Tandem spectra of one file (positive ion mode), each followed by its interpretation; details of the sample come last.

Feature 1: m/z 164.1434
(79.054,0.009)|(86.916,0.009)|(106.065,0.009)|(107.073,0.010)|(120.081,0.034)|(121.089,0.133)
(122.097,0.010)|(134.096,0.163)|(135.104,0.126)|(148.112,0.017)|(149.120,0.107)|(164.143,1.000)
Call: Likely formula C11H17N ([M+H]+, ion C11H18N+). Likely class: Pyridines and derivatives. Retention time: 15.9 min.
Peak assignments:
  164.143: C11H18N+ (precursor)
  149.120: C10H15N+•
  148.112: C10H14N+ loss of CH4
  135.104: C9H13N+•
  134.096: C9H12N+ loss of C2H6
  122.097: C8H12N+ loss of C3H6
  121.089: C8H11N+•
  120.081: C8H10N+ loss of C3H8
  106.065: C7H8N+ loss of C4H10
  79.054: C6H7+ loss of C5H11N

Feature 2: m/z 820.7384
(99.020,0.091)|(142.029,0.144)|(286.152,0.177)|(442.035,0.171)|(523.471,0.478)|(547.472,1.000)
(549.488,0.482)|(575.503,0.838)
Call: triacylglycerol; TG 48:2; C51H94O6; [M+NH4]+. Retention time: 15.9 min.
Peak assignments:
  575.503: C37H67O4+
  549.488: C35H65O4+
  547.472: C35H63O4+
  523.471: C33H63O4+

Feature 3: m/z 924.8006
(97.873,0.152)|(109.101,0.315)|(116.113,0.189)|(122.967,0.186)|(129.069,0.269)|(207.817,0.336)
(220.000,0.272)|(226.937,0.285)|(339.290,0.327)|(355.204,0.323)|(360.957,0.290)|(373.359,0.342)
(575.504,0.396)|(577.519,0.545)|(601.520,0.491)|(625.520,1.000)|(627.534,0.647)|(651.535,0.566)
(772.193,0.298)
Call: Lipid: TG 56:6 (C59H102O6, [M+NH4]+). Retention time: 15.9 min.
Peak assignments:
  651.535: C43H71O4+
  627.534: C41H71O4+
  625.520: C41H69O4+
  601.520: C39H69O4+
  577.519: C37H69O4+
  575.504: C37H67O4+
  339.290: C21H39O3+
  129.069: C10H9+
  109.101: C8H13+

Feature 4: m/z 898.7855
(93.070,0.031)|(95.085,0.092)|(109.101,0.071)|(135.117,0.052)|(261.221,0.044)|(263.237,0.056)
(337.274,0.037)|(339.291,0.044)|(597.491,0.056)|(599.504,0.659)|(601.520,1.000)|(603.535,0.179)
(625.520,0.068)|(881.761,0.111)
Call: [M+NH4]+ of TG 54:5, C57H100O6 (rule-based lipid annotation). Retention time: 15.9 min.
Peak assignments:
  881.761: C57H101O6+ loss of NH3
  625.520: C41H69O4+
  603.535: C39H71O4+
  601.520: C39H69O4+
  599.504: C39H67O4+
  263.237: C18H31O+
  261.221: C18H29O+
  135.117: C10H15+
  109.101: C8H13+
  95.085: C7H11+

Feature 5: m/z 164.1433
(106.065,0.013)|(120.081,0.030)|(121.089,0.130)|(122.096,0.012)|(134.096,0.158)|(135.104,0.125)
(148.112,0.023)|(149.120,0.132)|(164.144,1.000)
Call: Likely formula C11H17N ([M+H]+, ion C11H18N+). Likely class: Pyridines and derivatives. Retention time: 15.9 min.
Peak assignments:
  164.144: C11H18N+ (precursor)
  149.120: C10H15N+•
  148.112: C10H14N+ loss of CH4
  135.104: C9H13N+•
  134.096: C9H12N+ loss of C2H6
  122.096: C8H12N+ loss of C3H6
  121.089: C8H11N+•
  120.081: C8H10N+ loss of C3H8
  106.065: C7H8N+ loss of C4H10

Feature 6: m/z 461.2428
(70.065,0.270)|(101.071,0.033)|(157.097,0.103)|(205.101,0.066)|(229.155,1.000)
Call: Ion formula C20H37N4O6S+; adduct and structure open. Likely class: Carboxylic acids and derivatives. Retention time: 15.9 min.
Peak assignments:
  229.155: C11H21N2O3+
  157.097: C7H13N2O2+
  70.065: C4H8N+

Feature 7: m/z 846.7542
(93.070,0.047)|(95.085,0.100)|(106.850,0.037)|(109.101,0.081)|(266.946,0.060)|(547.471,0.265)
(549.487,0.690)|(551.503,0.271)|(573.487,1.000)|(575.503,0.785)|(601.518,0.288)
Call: triacylglycerol; TG 50:3; C53H96O6; [M+NH4]+. Retention time: 15.9 min.
Peak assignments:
  601.518: C39H69O4+
  575.503: C37H67O4+
  573.487: C37H65O4+
  551.503: C35H67O4+
  549.487: C35H65O4+
  547.471: C35H63O4+
  109.101: C8H13+
  95.085: C7H11+
  93.070: C7H9+

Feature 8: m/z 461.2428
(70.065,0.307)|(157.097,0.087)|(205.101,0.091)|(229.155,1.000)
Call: Ion formula C20H37N4O6S+; adduct and structure open. Likely class: Carboxylic acids and derivatives. Retention time: 15.9 min.
Peak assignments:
  229.155: C11H21N2O3+
  157.097: C7H13N2O2+
  70.065: C4H8N+

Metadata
Mass spectrometer: Orbitrap Fusion Lumos
Preparation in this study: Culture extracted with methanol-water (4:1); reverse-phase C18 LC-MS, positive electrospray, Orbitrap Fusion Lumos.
Run type: medium control
Treatment: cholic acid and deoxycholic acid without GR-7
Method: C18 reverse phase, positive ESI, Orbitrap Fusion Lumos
Material: culture
Extract: methanol-water (4:1)
Study: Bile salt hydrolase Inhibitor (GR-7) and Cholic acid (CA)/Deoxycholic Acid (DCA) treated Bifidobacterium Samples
